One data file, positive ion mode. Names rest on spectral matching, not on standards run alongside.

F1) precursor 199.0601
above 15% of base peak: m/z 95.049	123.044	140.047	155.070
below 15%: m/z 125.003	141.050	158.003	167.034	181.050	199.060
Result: Syringic acid, C9H10O5, [M+H]+, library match (level 2). SMILES COc1cc(C(=O)O)cc(OC)c1O Regioisomers cannot be ruled out by MS2. Class: Benzenoids / Benzene and substituted derivatives. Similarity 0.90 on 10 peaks. Eluted at 3.7 min.
Peak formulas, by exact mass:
- 95.049 C6H7O+ loss of C3H4O4
- 123.044 C7H7O2+ loss of C2H4O3
- 140.047 C7H8O3+•
- 155.070 C8H11O3+ loss of CO2
- 167.034 C8H7O4+ loss of CH4O
- 181.050 C9H9O4+ loss of H2O
- 199.060 C9H11O5+ precursor

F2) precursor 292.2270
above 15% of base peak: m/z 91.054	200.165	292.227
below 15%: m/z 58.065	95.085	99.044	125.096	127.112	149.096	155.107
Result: The ion is C18H30NO2+. (p = 1.00). Eluted at 3.7 min.
Peak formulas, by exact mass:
- 58.065 C3H8N+
- 91.054 C7H7+
- 95.085 C7H11+ loss of C11H19NO2
- 99.044 C5H7O2+ loss of C13H23N
- 125.096 C8H13O+ loss of C10H17NO
- 127.112 C8H15O+ loss of C10H15NO
- 149.096 C10H13O+ loss of C8H17NO
- 155.107 C9H15O2+ loss of C9H15N
- 200.165 C11H22NO2+ loss of C7H8
- 292.227 C18H30NO2+ precursor

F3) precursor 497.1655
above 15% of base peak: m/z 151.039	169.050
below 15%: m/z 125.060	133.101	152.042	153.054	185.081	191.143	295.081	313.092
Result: The ion is C23H29O12+. Class: Tannins. (p = 1.00). Eluted at 3.7 min.
Peak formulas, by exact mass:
- 133.101 C10H13+
- 151.039 C8H7O3+
- 169.050 C8H9O4+
- 185.081 C9H13O4+
- 191.143 C13H19O+
- 295.081 C14H15O7+
- 313.092 C14H17O8+ loss of C9H12O4

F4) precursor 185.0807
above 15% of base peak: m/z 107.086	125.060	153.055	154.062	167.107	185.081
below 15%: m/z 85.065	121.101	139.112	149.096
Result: Likely formula C9H12O4 ([M+H]+, ion C9H13O4+). (p = 1.00). Eluted at 3.7 min.
Possible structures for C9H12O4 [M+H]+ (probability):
- 3,4,5-Trimethoxyphenol, COc1cc(O)cc(OC)c1OC, p=0.24
- 2,4,5-trimethoxyphenol, COc1cc(OC)c(OC)cc1O, p=0.12
- 2,4,6-Trimethoxyphenol, COc1cc(OC)c(O)c(OC)c1, p=0.06
- not listed, p=0.58
Peak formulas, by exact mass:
- 85.065 C5H9O+ loss of C4H4O3
- 107.086 C8H11+ loss of CH2O4
- 125.060 C7H9O2+ loss of C2H4O2
- 153.055 C8H9O3+ loss of CH4O
- 154.062 C8H10O3+•
- 185.081 C9H13O4+ precursor

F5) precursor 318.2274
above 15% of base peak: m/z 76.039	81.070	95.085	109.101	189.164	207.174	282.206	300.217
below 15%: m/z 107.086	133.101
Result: Likely formula C16H31NO5 ([M+H]+, ion C16H32NO5+). Class: Carboxylic acids and derivatives. (p = 0.97). Eluted at 3.7 min.
Peak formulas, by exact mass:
- 76.039 C2H6NO2+
- 81.070 C6H9+
- 95.085 C7H11+
- 107.086 C8H11+
- 109.101 C8H13+
- 133.101 C10H13+ loss of C6H19NO5
- 189.164 C14H21+ loss of C2H11NO5
- 207.174 C14H23O+ loss of C2H9NO4
- 282.206 C16H28NO3+ loss of 2 H2O
- 300.217 C16H30NO4+ loss of H2O

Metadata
Source given for the study: built environment
Mass spectrometer: Q Exactive
Method: C18 positive ESI Q Exactive Plus
Setting: teaching building
Extract: 50% ethanol
Material: metal surface swab
Surface location: building_door_handle
Data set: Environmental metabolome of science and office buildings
Tags: built environment
